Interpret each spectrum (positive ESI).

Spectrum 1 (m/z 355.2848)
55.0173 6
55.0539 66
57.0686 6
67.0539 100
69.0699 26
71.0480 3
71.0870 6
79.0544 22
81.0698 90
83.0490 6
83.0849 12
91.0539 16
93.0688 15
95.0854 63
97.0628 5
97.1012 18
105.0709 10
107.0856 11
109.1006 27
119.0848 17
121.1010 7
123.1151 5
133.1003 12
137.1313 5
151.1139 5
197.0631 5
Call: Level 3: C21H38O4 | [M+H]+ | MG 18:2 or isomer. The chain is known only by its carbons and double bonds. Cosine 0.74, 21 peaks. Retention 10.0 min.
Annotated peaks: 55.0173 = C3H3O+; 55.0539 = C4H7+; 67.0539 = C5H7+; 69.0699 = C5H9+; 79.0544 = C6H7+; 81.0698 = C6H9+; 83.0490 = C5H7O+; 83.0849 = C6H11+; 91.0539 = C7H7+; 93.0688 = C7H9+; 95.0854 = C7H11+; 97.1012 = C7H13+; 107.0856 = C8H11+; 109.1006 = C8H13+; 119.0848 = C9H11+; 121.1010 = C9H13+

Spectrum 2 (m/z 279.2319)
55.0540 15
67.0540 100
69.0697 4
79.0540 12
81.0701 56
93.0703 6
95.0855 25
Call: Ion formula C18H31O2+; adduct and structure open. Retention 10.0 min.
Annotated peaks: 55.0540 = C4H7+; 67.0540 = C5H7+; 69.0697 = C5H9+; 79.0540 = C6H7+; 81.0701 = C6H9+; 93.0703 = C7H9+; 95.0855 = C7H11+

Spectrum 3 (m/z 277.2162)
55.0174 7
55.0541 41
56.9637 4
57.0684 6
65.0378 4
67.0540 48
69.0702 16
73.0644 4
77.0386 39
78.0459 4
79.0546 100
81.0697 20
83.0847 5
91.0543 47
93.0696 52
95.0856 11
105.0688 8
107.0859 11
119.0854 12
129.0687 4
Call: Ion formula C18H29O2+; adduct and structure open. Retention 9.7 min.
Annotated peaks: 55.0174 = C3H3O+; 55.0541 = C4H7+; 65.0378 = C5H5+; 67.0540 = C5H7+; 69.0702 = C5H9+; 73.0644 = C4H9O+; 77.0386 = C6H5+; 79.0546 = C6H7+; 81.0697 = C6H9+; 83.0847 = C6H11+; 91.0543 = C7H7+; 93.0696 = C7H9+; 95.0856 = C7H11+; 105.0688 = C8H9+; 107.0859 = C8H11+; 119.0854 = C9H11+; 129.0687 = C10H9+

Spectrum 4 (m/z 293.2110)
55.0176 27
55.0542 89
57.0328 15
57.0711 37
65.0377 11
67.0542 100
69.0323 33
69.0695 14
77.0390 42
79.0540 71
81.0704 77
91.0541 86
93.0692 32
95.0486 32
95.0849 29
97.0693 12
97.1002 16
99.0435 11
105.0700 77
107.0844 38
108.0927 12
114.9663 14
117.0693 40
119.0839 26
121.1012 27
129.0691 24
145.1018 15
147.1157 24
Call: Ion formula C18H29O3+; adduct and structure open. Retention 9.8 min.
Annotated peaks: 55.0176 = C3H3O+; 55.0542 = C4H7+; 57.0328 = C3H5O+; 65.0377 = C5H5+; 67.0542 = C5H7+; 69.0695 = C5H9+; 77.0390 = C6H5+; 79.0540 = C6H7+; 81.0704 = C6H9+; 91.0541 = C7H7+; 93.0692 = C7H9+; 95.0486 = C6H7O+; 95.0849 = C7H11+; 97.1002 = C7H13+; 99.0435 = C5H7O2+; 105.0700 = C8H9+; 117.0693 = C9H9+; 121.1012 = C9H13+; 129.0691 = C10H9+; 145.1018 = C11H13+; 147.1157 = C11H15+

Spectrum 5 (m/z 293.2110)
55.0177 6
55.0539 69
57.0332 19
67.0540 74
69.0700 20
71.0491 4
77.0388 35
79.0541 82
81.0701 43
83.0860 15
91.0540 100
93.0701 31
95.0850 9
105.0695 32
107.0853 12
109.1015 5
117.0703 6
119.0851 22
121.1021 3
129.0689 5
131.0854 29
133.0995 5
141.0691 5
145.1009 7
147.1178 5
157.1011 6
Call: Ion formula C18H29O3+; adduct and structure open. Retention 9.7 min.
Annotated peaks: 55.0177 = C3H3O+; 55.0539 = C4H7+; 57.0332 = C3H5O+; 67.0540 = C5H7+; 69.0700 = C5H9+; 71.0491 = C4H7O+; 77.0388 = C6H5+; 79.0541 = C6H7+; 81.0701 = C6H9+; 83.0860 = C6H11+; 91.0540 = C7H7+; 93.0701 = C7H9+; 95.0850 = C7H11+; 105.0695 = C8H9+; 107.0853 = C8H11+; 109.1015 = C8H13+; 117.0703 = C9H9+; 119.0851 = C9H11+; 129.0689 = C10H9+; 131.0854 = C10H11+; 141.0691 = C11H9+; 145.1009 = C11H13+; 157.1011 = C12H13+

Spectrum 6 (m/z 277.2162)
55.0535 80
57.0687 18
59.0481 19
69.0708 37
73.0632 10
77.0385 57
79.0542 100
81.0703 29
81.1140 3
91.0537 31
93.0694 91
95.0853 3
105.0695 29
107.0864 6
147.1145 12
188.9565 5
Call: Ion formula C18H29O2+; adduct and structure open. Retention 9.5 min.
Annotated peaks: 55.0535 = C4H7+; 77.0385 = C6H5+; 79.0542 = C6H7+; 81.0703 = C6H9+; 91.0537 = C7H7+; 93.0694 = C7H9+; 105.0695 = C8H9+

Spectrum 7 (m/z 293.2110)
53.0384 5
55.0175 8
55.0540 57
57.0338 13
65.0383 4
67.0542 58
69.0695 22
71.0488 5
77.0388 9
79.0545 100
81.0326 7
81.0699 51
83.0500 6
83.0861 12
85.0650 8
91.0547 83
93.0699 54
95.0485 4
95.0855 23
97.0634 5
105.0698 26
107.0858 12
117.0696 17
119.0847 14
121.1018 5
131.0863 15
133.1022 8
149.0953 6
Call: Ion formula C18H29O3+; adduct and structure open. Retention 9.7 min.
Annotated peaks: 53.0384 = C4H5+; 55.0175 = C3H3O+; 55.0540 = C4H7+; 57.0338 = C3H5O+; 65.0383 = C5H5+; 67.0542 = C5H7+; 69.0695 = C5H9+; 71.0488 = C4H7O+; 77.0388 = C6H5+; 79.0545 = C6H7+; 81.0326 = C5H5O+; 81.0699 = C6H9+; 83.0500 = C5H7O+; 83.0861 = C6H11+; 85.0650 = C5H9O+; 91.0547 = C7H7+; 93.0699 = C7H9+; 95.0485 = C6H7O+; 95.0855 = C7H11+; 105.0698 = C8H9+; 107.0858 = C8H11+; 117.0696 = C9H9+; 119.0847 = C9H11+; 121.1018 = C9H13+; 131.0863 = C10H11+; 149.0953 = C10H13O+

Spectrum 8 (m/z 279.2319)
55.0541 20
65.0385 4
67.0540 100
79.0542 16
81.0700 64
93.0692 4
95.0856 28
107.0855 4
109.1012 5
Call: Ion formula C18H31O2+; adduct and structure open. Retention 10.0 min.
Annotated peaks: 55.0541 = C4H7+; 67.0540 = C5H7+; 79.0542 = C6H7+; 81.0700 = C6H9+; 93.0692 = C7H9+; 95.0856 = C7H11+; 109.1012 = C8H13+

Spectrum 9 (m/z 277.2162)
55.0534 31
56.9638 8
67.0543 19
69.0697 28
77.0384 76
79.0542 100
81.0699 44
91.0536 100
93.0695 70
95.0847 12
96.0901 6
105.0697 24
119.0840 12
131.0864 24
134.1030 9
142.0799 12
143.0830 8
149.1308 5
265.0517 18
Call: Ion formula C18H29O2+; adduct and structure open. Retention 9.8 min.
Annotated peaks: 55.0534 = C4H7+; 67.0543 = C5H7+; 69.0697 = C5H9+; 77.0384 = C6H5+; 79.0542 = C6H7+; 81.0699 = C6H9+; 91.0536 = C7H7+; 93.0695 = C7H9+; 95.0847 = C7H11+; 105.0697 = C8H9+; 131.0864 = C10H11+

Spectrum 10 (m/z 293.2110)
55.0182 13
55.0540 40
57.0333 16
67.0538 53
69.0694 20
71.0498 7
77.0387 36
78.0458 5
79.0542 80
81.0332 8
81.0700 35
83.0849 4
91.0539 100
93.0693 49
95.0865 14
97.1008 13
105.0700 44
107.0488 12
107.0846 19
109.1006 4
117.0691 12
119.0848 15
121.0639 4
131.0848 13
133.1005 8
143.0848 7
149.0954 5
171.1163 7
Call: Ion formula C18H29O3+; adduct and structure open. Retention 9.7 min.
Annotated peaks: 55.0182 = C3H3O+; 55.0540 = C4H7+; 57.0333 = C3H5O+; 67.0538 = C5H7+; 69.0694 = C5H9+; 71.0498 = C4H7O+; 77.0387 = C6H5+; 79.0542 = C6H7+; 81.0332 = C5H5O+; 81.0700 = C6H9+; 91.0539 = C7H7+; 93.0693 = C7H9+; 97.1008 = C7H13+; 105.0700 = C8H9+; 107.0488 = C7H7O+; 107.0846 = C8H11+; 109.1006 = C8H13+; 117.0691 = C9H9+; 119.0848 = C9H11+; 121.0639 = C8H9O+; 131.0848 = C10H11+; 133.1005 = C10H13+; 143.0848 = C11H11+; 149.0954 = C10H13O+

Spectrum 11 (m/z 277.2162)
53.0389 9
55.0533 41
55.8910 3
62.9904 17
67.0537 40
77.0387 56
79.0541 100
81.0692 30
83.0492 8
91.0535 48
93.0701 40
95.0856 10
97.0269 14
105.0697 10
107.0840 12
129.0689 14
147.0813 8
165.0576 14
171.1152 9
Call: Ion formula C18H29O2+; adduct and structure open. Retention 9.8 min.
Annotated peaks: 53.0389 = C4H5+; 55.0533 = C4H7+; 67.0537 = C5H7+; 77.0387 = C6H5+; 79.0541 = C6H7+; 81.0692 = C6H9+; 83.0492 = C5H7O+; 91.0535 = C7H7+; 93.0701 = C7H9+; 95.0856 = C7H11+; 105.0697 = C8H9+; 129.0689 = C10H9+

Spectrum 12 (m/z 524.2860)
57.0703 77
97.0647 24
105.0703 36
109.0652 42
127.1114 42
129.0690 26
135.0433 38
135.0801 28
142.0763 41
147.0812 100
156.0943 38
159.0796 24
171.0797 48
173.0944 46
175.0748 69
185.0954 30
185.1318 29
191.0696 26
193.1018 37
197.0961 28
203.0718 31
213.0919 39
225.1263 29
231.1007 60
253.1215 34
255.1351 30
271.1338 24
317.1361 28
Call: Ion formula C27H42NO9+; adduct and structure open. This ion alone may not settle the call. Retention 9.9 min.
Annotated peaks: 57.0703 = C4H9+; 97.0647 = C6H9O+; 105.0703 = C8H9+; 109.0652 = C7H9O+; 127.1114 = C8H15O+; 129.0690 = C10H9+; 135.0433 = C8H7O2+; 135.0801 = C9H11O+; 147.0812 = C10H11O+; 159.0796 = C11H11O+; 171.0797 = C12H11O+; 175.0748 = C11H11O2+; 185.0954 = C13H13O+; 185.1318 = C14H17+; 191.0696 = C11H11O3+; 193.1018 = C15H13+; 197.0961 = C14H13O+; 203.0718 = C15H9N+•; 225.1263 = C16H17O+; 231.1007 = C14H15O3+; 253.1215 = C17H17O2+

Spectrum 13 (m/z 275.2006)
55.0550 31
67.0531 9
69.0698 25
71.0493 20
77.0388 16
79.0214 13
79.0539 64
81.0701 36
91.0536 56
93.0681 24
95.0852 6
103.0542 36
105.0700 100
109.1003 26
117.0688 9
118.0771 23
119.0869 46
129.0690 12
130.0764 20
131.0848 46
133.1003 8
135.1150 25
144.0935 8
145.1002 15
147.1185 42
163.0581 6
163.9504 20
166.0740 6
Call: Ion formula C18H27O2+; adduct and structure open. Retention 9.7 min.
Annotated peaks: 55.0550 = C4H7+; 69.0698 = C5H9+; 71.0493 = C4H7O+; 77.0388 = C6H5+; 79.0539 = C6H7+; 81.0701 = C6H9+; 91.0536 = C7H7+; 95.0852 = C7H11+; 103.0542 = C8H7+; 105.0700 = C8H9+; 109.1003 = C8H13+; 117.0688 = C9H9+; 118.0771 = C9H10+•; 129.0690 = C10H9+; 131.0848 = C10H11+; 133.1003 = C10H13+; 145.1002 = C11H13+

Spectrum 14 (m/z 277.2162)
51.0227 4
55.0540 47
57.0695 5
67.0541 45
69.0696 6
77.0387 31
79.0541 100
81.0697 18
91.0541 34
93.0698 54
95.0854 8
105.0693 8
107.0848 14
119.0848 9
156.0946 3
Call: Ion formula C18H29O2+; adduct and structure open. Retention 9.7 min.
Annotated peaks: 51.0227 = C4H3+; 55.0540 = C4H7+; 57.0695 = C4H9+; 67.0541 = C5H7+; 69.0696 = C5H9+; 77.0387 = C6H5+; 79.0541 = C6H7+; 81.0697 = C6H9+; 91.0541 = C7H7+; 93.0698 = C7H9+; 95.0854 = C7H11+; 105.0693 = C8H9+; 107.0848 = C8H11+; 119.0848 = C9H11+

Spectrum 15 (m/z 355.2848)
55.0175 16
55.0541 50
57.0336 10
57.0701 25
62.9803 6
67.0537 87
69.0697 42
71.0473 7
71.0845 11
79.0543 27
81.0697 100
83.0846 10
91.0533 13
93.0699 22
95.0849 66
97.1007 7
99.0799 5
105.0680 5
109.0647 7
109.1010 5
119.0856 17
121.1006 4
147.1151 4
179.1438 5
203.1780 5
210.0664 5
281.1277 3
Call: [M+H]+ of C21H38O4. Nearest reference: MG 18:2; the fit is partial. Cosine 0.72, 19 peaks. Retention 9.8 min.
Annotated peaks: 55.0175 = C3H3O+; 55.0541 = C4H7+; 57.0336 = C3H5O+; 57.0701 = C4H9+; 67.0537 = C5H7+; 69.0697 = C5H9+; 71.0845 = C5H11+; 79.0543 = C6H7+; 81.0697 = C6H9+; 83.0846 = C6H11+; 91.0533 = C7H7+; 93.0699 = C7H9+; 95.0849 = C7H11+; 97.1007 = C7H13+; 109.1010 = C8H13+; 119.0856 = C9H11+; 121.1006 = C9H13+

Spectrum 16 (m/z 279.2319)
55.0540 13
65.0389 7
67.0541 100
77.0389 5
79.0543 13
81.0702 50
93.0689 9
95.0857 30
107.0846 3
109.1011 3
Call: Ion formula C18H31O2+; adduct and structure open. Likely class: Fatty Acyls. Retention 10.0 min.
Annotated peaks: 55.0540 = C4H7+; 65.0389 = C5H5+; 67.0541 = C5H7+; 77.0389 = C6H5+; 79.0543 = C6H7+; 81.0702 = C6H9+; 93.0689 = C7H9+; 95.0857 = C7H11+

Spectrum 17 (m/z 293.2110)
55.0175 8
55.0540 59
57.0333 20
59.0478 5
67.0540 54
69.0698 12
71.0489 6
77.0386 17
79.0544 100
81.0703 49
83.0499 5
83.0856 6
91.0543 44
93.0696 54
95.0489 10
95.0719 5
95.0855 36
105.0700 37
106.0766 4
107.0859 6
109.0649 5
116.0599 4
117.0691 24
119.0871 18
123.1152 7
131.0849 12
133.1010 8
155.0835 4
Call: Ion formula C18H29O3+; adduct and structure open. Retention 9.8 min.
Annotated peaks: 55.0175 = C3H3O+; 55.0540 = C4H7+; 57.0333 = C3H5O+; 67.0540 = C5H7+; 69.0698 = C5H9+; 71.0489 = C4H7O+; 77.0386 = C6H5+; 79.0544 = C6H7+; 81.0703 = C6H9+; 83.0499 = C5H7O+; 83.0856 = C6H11+; 91.0543 = C7H7+; 93.0696 = C7H9+; 95.0489 = C6H7O+; 95.0855 = C7H11+; 105.0700 = C8H9+; 107.0859 = C8H11+; 109.0649 = C7H9O+; 117.0691 = C9H9+; 131.0849 = C10H11+; 133.1010 = C10H13+

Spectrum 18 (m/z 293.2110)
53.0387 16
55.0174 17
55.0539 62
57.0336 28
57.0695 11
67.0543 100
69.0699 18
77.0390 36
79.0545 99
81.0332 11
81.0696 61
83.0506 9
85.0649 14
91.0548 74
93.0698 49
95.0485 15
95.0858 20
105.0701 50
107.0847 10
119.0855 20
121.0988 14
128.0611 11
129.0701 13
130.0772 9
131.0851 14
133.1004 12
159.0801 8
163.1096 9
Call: Ion formula C18H29O3+; adduct and structure open. Retention 9.8 min.
Annotated peaks: 53.0387 = C4H5+; 55.0174 = C3H3O+; 55.0539 = C4H7+; 57.0336 = C3H5O+; 57.0695 = C4H9+; 67.0543 = C5H7+; 69.0699 = C5H9+; 77.0390 = C6H5+; 79.0545 = C6H7+; 81.0332 = C5H5O+; 81.0696 = C6H9+; 85.0649 = C5H9O+; 91.0548 = C7H7+; 93.0698 = C7H9+; 95.0485 = C6H7O+; 95.0858 = C7H11+; 105.0701 = C8H9+; 107.0847 = C8H11+; 119.0855 = C9H11+; 128.0611 = C10H8+•; 129.0701 = C10H9+; 131.0851 = C10H11+; 133.1004 = C10H13+; 159.0801 = C11H11O+

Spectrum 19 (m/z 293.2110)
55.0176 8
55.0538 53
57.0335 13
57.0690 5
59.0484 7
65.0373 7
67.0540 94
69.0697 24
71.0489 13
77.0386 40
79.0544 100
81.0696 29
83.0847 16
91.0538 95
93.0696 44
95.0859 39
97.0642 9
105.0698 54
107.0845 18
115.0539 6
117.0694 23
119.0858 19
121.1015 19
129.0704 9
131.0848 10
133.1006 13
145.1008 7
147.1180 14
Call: Ion formula C18H29O3+; adduct and structure open. Retention 9.7 min.
Annotated peaks: 55.0176 = C3H3O+; 55.0538 = C4H7+; 57.0335 = C3H5O+; 57.0690 = C4H9+; 59.0484 = C3H7O+; 67.0540 = C5H7+; 69.0697 = C5H9+; 71.0489 = C4H7O+; 77.0386 = C6H5+; 79.0544 = C6H7+; 81.0696 = C6H9+; 83.0847 = C6H11+; 91.0538 = C7H7+; 93.0696 = C7H9+; 95.0859 = C7H11+; 97.0642 = C6H9O+; 105.0698 = C8H9+; 107.0845 = C8H11+; 115.0539 = C9H7+; 117.0694 = C9H9+; 119.0858 = C9H11+; 121.1015 = C9H13+; 129.0704 = C10H9+; 131.0848 = C10H11+; 133.1006 = C10H13+; 145.1008 = C11H13+

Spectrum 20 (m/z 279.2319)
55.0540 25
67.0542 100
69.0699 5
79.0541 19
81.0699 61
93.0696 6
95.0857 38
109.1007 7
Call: Ion formula C18H31O2+; adduct and structure open. Retention 10.0 min.
Annotated peaks: 55.0540 = C4H7+; 67.0542 = C5H7+; 69.0699 = C5H9+; 79.0541 = C6H7+; 81.0699 = C6H9+; 93.0696 = C7H9+; 95.0857 = C7H11+; 109.1007 = C8H13+

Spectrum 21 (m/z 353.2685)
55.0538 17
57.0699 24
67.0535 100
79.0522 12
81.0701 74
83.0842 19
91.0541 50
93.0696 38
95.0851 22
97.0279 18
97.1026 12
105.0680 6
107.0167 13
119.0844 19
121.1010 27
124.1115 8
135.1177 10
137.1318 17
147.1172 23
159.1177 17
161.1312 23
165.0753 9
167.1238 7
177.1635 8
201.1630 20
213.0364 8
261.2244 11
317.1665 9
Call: Ion formula C21H37O4+; adduct and structure open. Retention 9.7 min.
Annotated peaks: 55.0538 = C4H7+; 57.0699 = C4H9+; 67.0535 = C5H7+; 81.0701 = C6H9+; 91.0541 = C7H7+; 93.0696 = C7H9+; 95.0851 = C7H11+; 97.0279 = C5H5O2+; 121.1010 = C9H13+; 137.1318 = C10H17+; 147.1172 = C11H15+; 177.1635 = C13H21+

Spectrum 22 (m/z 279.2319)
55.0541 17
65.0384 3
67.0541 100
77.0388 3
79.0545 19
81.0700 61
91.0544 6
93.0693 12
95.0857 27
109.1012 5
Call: Ion formula C18H31O2+; adduct and structure open. Likely class: Fatty Acyls. Retention 10.0 min.
Annotated peaks: 55.0541 = C4H7+; 67.0541 = C5H7+; 79.0545 = C6H7+; 81.0700 = C6H9+; 91.0544 = C7H7+; 93.0693 = C7H9+; 95.0857 = C7H11+; 109.1012 = C8H13+

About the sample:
Sample origin: Austrobuxus carunculatus
Preparation in this study: Fruit extracted with ethyl acetate; Agilent 6540 Q-TOF LC-MS/MS, DDA, positive ionisation.
Sample metadata: method: Agilent 6540 Q-TOF, DDA, positive mode; material: fruit; extract: ethyl acetate
Data set: Austrobuxus carunculatus submission
MassIVE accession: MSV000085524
